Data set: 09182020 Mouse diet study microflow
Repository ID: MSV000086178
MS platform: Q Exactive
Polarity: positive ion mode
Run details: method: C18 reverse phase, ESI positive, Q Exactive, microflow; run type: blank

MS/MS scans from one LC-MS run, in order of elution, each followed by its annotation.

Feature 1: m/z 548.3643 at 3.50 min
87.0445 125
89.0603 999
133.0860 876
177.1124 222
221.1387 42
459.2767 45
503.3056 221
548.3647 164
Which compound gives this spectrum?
Ion C24H54NO12+, likely [M+NH4]+ of C24H50O12; structure open. Likely class: Organooxygen compounds.
Annotated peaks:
548.3647 C24H54NO12+ precursor
503.3056 C22H47O12+ (loss of C2H7N)
221.1387 C10H21O5+
177.1124 C8H17O4+
133.0860 C6H13O3+
89.0603 C4H9O2+
87.0445 C4H7O2+
Structure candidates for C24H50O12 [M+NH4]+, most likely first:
CCOCCOCCOCCOCCOCCOCCOCCOCCOCCOCCOCCO (in silico) 0.13
none of these 0.87

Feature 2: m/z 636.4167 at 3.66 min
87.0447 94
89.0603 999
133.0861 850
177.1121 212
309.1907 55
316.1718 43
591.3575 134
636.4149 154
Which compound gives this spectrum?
Ion C28H62NO14+, likely [M+NH4]+ of C28H58O14; structure open. Likely class: Organooxygen compounds.
Annotated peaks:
636.4149 C28H62NO14+ precursor
309.1907 C14H29O7+
177.1121 C8H17O4+
133.0861 C6H13O3+
89.0603 C4H9O2+
87.0447 C4H7O2+
Structure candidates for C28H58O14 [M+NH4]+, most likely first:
CCOCCOCCOCCOCCOCCOCCOCCOCCOCCOCCOCCOCCOCCO 0.19
OCCOCCOCCOCCOCCOCCOCCCCOCCOCCOCCOCCOCCOCCO (in silico) 0.13
none of these 0.68

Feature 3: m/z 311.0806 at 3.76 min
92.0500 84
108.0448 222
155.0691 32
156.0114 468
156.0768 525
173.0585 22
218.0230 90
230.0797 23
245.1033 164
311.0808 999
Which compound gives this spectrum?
[M+H]+, C12H14N4O4S, COc1cc(NS(=O)(=O)c2ccc(N)cc2)nc(OC)n1, Sulfadimethoxine [level 2]. Belongs to Benzenoids > Benzene and substituted derivatives.
Annotated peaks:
311.0808 C12H15N4O4S+ precursor
245.1033 C12H13N4O2+ (loss of H2O2S)
218.0230 C6H8N3O4S+ (piece *S(=O)(=O)Nc1cc(OC)nc(OC)n1)
156.0768 C6H10N3O2+ (piece *Nc1cc(OC)nc(OC)n1)
156.0114 C6H6NO2S+ (piece *S(=O)(=O)c1ccc(N)cc1)
108.0448 C6H6NO+
92.0500 C6H6N+ (piece *c1ccc(N)cc1)

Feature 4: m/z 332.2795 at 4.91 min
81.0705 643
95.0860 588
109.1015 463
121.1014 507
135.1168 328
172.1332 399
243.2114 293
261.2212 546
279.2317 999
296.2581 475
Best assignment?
Composition C18H38NO4+; not identified further.
Annotated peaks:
296.2581 C18H34NO2+ (loss of 2 H2O)
279.2317 C18H31O2+ (loss of 2 H2O + NH3)
261.2212 C18H29O+ (loss of H9NO3)
243.2114 C18H27+ (loss of H11NO4)
172.1332 C9H18NO2+ (loss of C9H20O2)
135.1168 C10H15+ (loss of C8H23NO4)
121.1014 C9H13+
109.1015 C8H13+
95.0860 C7H11+
81.0705 C6H9+

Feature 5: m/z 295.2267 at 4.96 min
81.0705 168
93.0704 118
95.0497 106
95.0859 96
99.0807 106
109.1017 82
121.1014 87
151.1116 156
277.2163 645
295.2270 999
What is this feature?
Ion C18H31O3+, likely [M+H]+ of C18H30O3; structure open.
Annotated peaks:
295.2270 C18H31O3+ precursor
277.2163 C18H29O2+ (loss of H2O)
151.1116 C10H15O+ (loss of C8H16O2)
121.1014 C9H13+ (loss of C9H18O3)
109.1017 C8H13+ (loss of C10H18O3)
99.0807 C6H11O+ (loss of C12H20O2)
95.0859 C7H11+
95.0497 C6H7O+
93.0704 C7H9+
81.0705 C6H9+

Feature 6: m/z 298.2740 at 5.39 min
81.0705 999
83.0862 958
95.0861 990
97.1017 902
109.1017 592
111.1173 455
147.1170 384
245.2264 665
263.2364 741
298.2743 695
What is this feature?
Composition C18H36NO2+; not identified further. Likely class: Fatty Acyls.
Annotated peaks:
298.2743 C18H36NO2+ precursor
245.2264 C18H29+ (loss of 2 H2O + NH3)
147.1170 C11H15+ (loss of C7H21NO2)
111.1173 C8H15+ (loss of C10H21NO2)
109.1017 C8H13+ (loss of C10H23NO2)
97.1017 C7H13+
95.0861 C7H11+
83.0862 C6H11+
81.0705 C6H9+

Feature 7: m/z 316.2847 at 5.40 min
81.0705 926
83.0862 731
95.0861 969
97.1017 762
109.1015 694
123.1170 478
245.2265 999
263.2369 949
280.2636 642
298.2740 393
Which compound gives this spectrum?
Composition C18H38NO3+; not identified further.
Annotated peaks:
298.2740 C18H36NO2+ (loss of H2O)
280.2636 C18H34NO+ (loss of 2 H2O)
263.2369 C18H31O+ (loss of 2 H2O + NH3)
245.2265 C18H29+ (loss of H9NO3)
123.1170 C9H15+ (loss of C9H23NO3)
109.1015 C8H13+
97.1017 C7H13+
95.0861 C7H11+
83.0862 C6H11+
81.0705 C6H9+

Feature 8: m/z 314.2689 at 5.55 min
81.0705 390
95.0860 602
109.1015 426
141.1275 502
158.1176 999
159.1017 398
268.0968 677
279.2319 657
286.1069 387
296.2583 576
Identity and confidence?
Composition C18H36NO3+; not identified further. Likely class: Fatty Acyls.
Annotated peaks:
296.2583 C18H34NO2+ (loss of H2O)
279.2319 C18H31O2+ (loss of H2O + NH3)
159.1017 C8H15O3+ (loss of C10H21N)
158.1176 C8H16NO2+ (loss of C10H20O)
141.1275 C9H17O+ (loss of C9H19NO2)
109.1015 C8H13+
95.0860 C7H11+
81.0705 C6H9+
